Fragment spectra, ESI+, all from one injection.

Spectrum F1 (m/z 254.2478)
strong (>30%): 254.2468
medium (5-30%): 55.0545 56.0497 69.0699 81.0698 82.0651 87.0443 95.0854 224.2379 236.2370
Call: Composition C16H32NO+; not identified further. Estimated probability 0.99. RT 6.2 min.
Assigned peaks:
- 55.0545 C4H7+ loss of C12H25NO
- 56.0497 C3H6N+ loss of C13H26O
- 69.0699 C5H9+ loss of C11H23NO
- 81.0698 C6H9+ loss of C10H23NO
- 82.0651 C5H8N+ loss of C11H24O
- 95.0854 C7H11+ loss of C9H21NO
- 224.2379 C15H30N+ loss of CH2O
- 236.2370 C16H30N+ loss of H2O
- 254.2468 C16H32NO+ precursor

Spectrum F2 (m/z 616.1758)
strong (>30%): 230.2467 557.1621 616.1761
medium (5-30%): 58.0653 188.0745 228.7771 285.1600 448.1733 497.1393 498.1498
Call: No confident match or formula. RT 6.2 min.

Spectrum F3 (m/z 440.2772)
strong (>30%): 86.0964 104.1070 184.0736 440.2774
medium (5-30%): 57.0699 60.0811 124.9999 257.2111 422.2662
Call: Fragments are those of a lysophosphatidylcholine. Mass fits LPC 12:0, C20H42NO7P, as [M+H]+. RT 6.3 min.
Assigned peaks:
- 57.0699 C4H9+
- 60.0811 C3H10N+
- 86.0964 C5H12N+
- 104.1070 C5H14NO+
- 124.9999 C2H6O4P+
- 184.0736 C5H15NO4P+
- 257.2111 C15H29O3+ loss of C5H14NO4P
- 422.2662 C20H41NO6P+ loss of H2O
- 440.2774 C20H43NO7P+ precursor

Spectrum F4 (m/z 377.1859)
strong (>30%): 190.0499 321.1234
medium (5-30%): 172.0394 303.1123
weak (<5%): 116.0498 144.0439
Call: Best formula C23H24N2O3 as [M+H]+; not identified further. RT 6.8 min.
Assigned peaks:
- 172.0394 C10H6NO2+
- 190.0499 C10H8NO3+ loss of C13H17N
- 303.1123 C19H15N2O2+ loss of C4H10O
- 321.1234 C19H17N2O3+ loss of C4H8

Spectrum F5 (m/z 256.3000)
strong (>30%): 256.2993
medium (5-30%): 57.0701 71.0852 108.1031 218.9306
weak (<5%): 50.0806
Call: Composition C17H38N+; not identified further. Class: Organonitrogen compounds. Estimated probability 1.00. RT 7.1 min.
Assigned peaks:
- 57.0701 C4H9+ loss of C13H29N
- 71.0852 C5H11+ loss of C12H27N
- 256.2993 C17H38N+ precursor

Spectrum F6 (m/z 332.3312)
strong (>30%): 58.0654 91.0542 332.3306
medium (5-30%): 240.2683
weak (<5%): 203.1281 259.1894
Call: Composition C23H42N+; not identified further. Class: Benzene and substituted derivatives. Estimated probability 1.00. RT 7.1 min.
Assigned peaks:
- 58.0654 C3H8N+
- 91.0542 C7H7+
- 240.2683 C16H34N+ loss of C7H8
- 332.3306 C23H42N+ precursor

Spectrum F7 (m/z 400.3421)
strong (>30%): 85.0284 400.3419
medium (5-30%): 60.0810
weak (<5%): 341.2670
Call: Composition C23H46NO4+; not identified further. Class: Fatty Acyls. Estimated probability 1.00. RT 7.1 min.
Assigned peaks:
- 60.0810 C3H10N+
- 85.0284 C4H5O2+
- 400.3419 C23H46NO4+ precursor

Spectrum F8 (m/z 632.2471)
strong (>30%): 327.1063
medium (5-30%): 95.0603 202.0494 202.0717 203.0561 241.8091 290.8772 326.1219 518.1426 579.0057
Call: No confident match or formula. RT 7.2 min.

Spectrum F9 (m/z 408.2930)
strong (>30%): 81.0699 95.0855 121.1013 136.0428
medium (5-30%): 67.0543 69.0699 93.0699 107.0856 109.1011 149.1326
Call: Likely formula C24H41NO2S ([M+H]+, ion C24H42NO2S+). Class: Prenol lipids. Estimated probability 0.98. RT 7.2 min.
Candidates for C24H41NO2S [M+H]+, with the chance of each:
- COC(=O)C(N)CSCC=C(C)CCC=C(C)CCC=C(C)CCC=C(C)C (37%)
- COC(=O)C(CS)NCC=C(C)CCC=C(C)CCC=C(C)CCC=C(C)C (4%)
- COC(=O)C(N)CSC(C=C(C)CCC=C(C)C)CC=C(C)CCC=C(C)C (3%)
- other (56%)
Assigned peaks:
- 67.0543 C5H7+
- 69.0699 C5H9+
- 81.0699 C6H9+
- 93.0699 C7H9+
- 95.0855 C7H11+
- 107.0856 C8H11+
- 109.1011 C8H13+
- 121.1013 C9H13+
- 136.0428 C4H10NO2S+
- 149.1326 C11H17+

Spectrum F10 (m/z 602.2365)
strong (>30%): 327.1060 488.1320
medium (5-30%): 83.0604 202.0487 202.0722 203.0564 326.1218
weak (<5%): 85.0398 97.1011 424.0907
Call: Unassigned. RT 7.2 min.

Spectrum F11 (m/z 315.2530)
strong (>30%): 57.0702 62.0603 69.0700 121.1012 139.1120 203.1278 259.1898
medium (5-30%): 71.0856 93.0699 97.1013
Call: Likely formula C18H34O4 ([M+H]+, ion C18H35O4+). Class: Fatty Acyls. Estimated probability 0.95. RT 7.3 min.
Candidates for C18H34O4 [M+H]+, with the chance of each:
- 10-(2-ethylhexoxy)-10-oxodecanoic acid, CCCCC(CC)COC(=O)CCCCCCCCC(=O)O (13%)
- Dibutyl sebacate, CCCCOC(=O)CCCCCCCCC(=O)OCCCC (10%)
- 10-octoxy-10-oxodecanoic acid, CCCCCCCCOC(=O)CCCCCCCCC(=O)O (5%)
- other (72%)
Assigned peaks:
- 57.0702 C4H9+
- 69.0700 C5H9+
- 71.0856 C5H11+
- 93.0699 C7H9+
- 97.1013 C7H13+
- 121.1012 C9H13+ loss of C9H22O4
- 139.1120 C9H15O+ loss of C9H20O3
- 203.1278 C10H19O4+ loss of C8H16
- 259.1898 C14H27O4+ loss of C4H8

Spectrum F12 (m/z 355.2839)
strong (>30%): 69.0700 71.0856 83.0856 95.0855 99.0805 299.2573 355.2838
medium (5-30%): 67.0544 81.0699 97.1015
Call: Composition C21H39O4+; not identified further. Estimated probability 1.00. RT 7.6 min.
Assigned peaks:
- 67.0544 C5H7+
- 69.0700 C5H9+
- 71.0856 C5H11+
- 81.0699 C6H9+
- 83.0856 C6H11+
- 95.0855 C7H11+
- 97.1015 C7H13+
- 99.0805 C6H11O+
- 299.2573 C18H35O3+ loss of C3H4O
- 355.2838 C21H39O4+ precursor

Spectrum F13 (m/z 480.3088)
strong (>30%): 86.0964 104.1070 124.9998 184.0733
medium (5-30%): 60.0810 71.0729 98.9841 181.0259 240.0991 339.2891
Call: Composition C23H47NO7P+; not identified further. Class: Glycerophospholipids. Estimated probability 1.00. RT 7.7 min.
Assigned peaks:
- 60.0810 C3H10N+
- 86.0964 C5H12N+
- 98.9841 H4O4P+
- 104.1070 C5H14NO+
- 124.9998 C2H6O4P+
- 181.0259 C5H10O5P+
- 184.0733 C5H15NO4P+
- 240.0991 C8H19NO5P+
- 339.2891 C21H39O3+ loss of C2H8NO4P

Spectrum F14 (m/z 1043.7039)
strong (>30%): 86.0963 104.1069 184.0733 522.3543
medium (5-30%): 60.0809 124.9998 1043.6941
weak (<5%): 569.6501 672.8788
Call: Composition C52H105N2O14P2+; not identified further. Class: Glycerophospholipids. Estimated probability 0.99. RT 7.7 min.
Assigned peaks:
- 60.0809 C3H10N+
- 86.0963 C5H12N+
- 104.1069 C5H14NO+
- 124.9998 C2H6O4P+
- 184.0733 C5H15NO4P+
- 1043.6941 C52H105N2O14P2+ precursor

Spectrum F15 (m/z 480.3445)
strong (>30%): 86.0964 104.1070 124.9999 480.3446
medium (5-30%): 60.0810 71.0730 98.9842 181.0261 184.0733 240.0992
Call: Composition C24H51NO6P+; not identified further. Class: Glycerophospholipids. Estimated probability 1.00. RT 7.8 min.
Assigned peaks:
- 60.0810 C3H10N+
- 86.0964 C5H12N+
- 98.9842 H4O4P+
- 104.1070 C5H14NO+
- 124.9999 C2H6O4P+
- 181.0261 C5H10O5P+
- 184.0733 C5H15NO4P+
- 240.0992 C8H19NO5P+
- 480.3446 C24H51NO6P+ precursor

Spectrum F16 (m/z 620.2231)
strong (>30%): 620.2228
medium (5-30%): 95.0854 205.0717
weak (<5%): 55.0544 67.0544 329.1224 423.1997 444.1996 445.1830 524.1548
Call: Formula C26H34F3N7O4S, ion [M+Na]+. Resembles Elexacaftor (Cc1nn(C)cc1S(=O)(=O)NC(=O)c1ccc(-n2ccc(OCC(C)(C)C(F)(F)F)n2)nc1N1CC(C)CC1(C)C) but not peak for peak; possibly an isomer. RT 7.8 min.
Assigned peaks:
- 55.0544 C4H7+
- 67.0544 C5H7+
- 95.0854 C7H11+
- 620.2228 C26H34F3N7NaO4S+ precursor

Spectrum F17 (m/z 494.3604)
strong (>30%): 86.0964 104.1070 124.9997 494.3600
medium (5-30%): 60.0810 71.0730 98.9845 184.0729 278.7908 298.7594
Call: [M+H]+ of LPC O-17:1, C25H52NO6P. Estimated probability 0.97. RT 8.0 min.
Assigned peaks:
- 60.0810 C3H10N+
- 86.0964 C5H12N+
- 98.9845 H4O4P+
- 104.1070 C5H14NO+
- 124.9997 C2H6O4P+
- 184.0729 C5H15NO4P+
- 494.3600 C25H53NO6P+ precursor

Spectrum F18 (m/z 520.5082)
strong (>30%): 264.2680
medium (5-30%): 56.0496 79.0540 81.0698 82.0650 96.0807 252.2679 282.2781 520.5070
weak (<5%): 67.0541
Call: Fragments are those of a ceramide. Mass fits Cer 18:1;O2/16:0, C34H67NO3, as [M+H-H2O]+. RT 8.5 min.
Assigned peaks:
- 56.0496 C3H6N+
- 67.0541 C5H7+
- 79.0540 C6H7+
- 81.0698 C6H9+
- 82.0650 C5H8N+
- 96.0807 C6H10N+
- 252.2679 C17H34N+
- 264.2680 C18H34N+
- 282.2781 C18H36NO+
- 520.5070 C34H66NO2+ precursor

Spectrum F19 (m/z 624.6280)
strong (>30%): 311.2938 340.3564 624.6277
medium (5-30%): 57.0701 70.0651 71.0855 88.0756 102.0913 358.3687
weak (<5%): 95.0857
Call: Composition C40H82NO3+; not identified further. Class: Fatty Acyls. Estimated probability 0.99. RT 9.0 min.
Candidates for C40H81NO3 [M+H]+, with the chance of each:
- 2-[2-hydroxyethyl(octadecyl)amino]ethyl octadecanoate, CCCCCCCCCCCCCCCCCCN(CCO)CCOC(=O)CCCCCCCCCCCCCCCCC (48%)
- other (52%)
Assigned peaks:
- 57.0701 C4H9+
- 70.0651 C4H8N+
- 71.0855 C5H11+
- 88.0756 C4H10NO+
- 95.0857 C7H11+
- 102.0913 C5H12NO+
- 311.2938 C20H39O2+
- 340.3564 C22H46NO+
- 358.3687 C22H48NO2+
- 624.6277 C40H82NO3+ precursor

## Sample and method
Species: Homo sapiens
Instrument: Q Exactive
Clinical group: cystic fibrosis
Treatment: after Trikafta
Study: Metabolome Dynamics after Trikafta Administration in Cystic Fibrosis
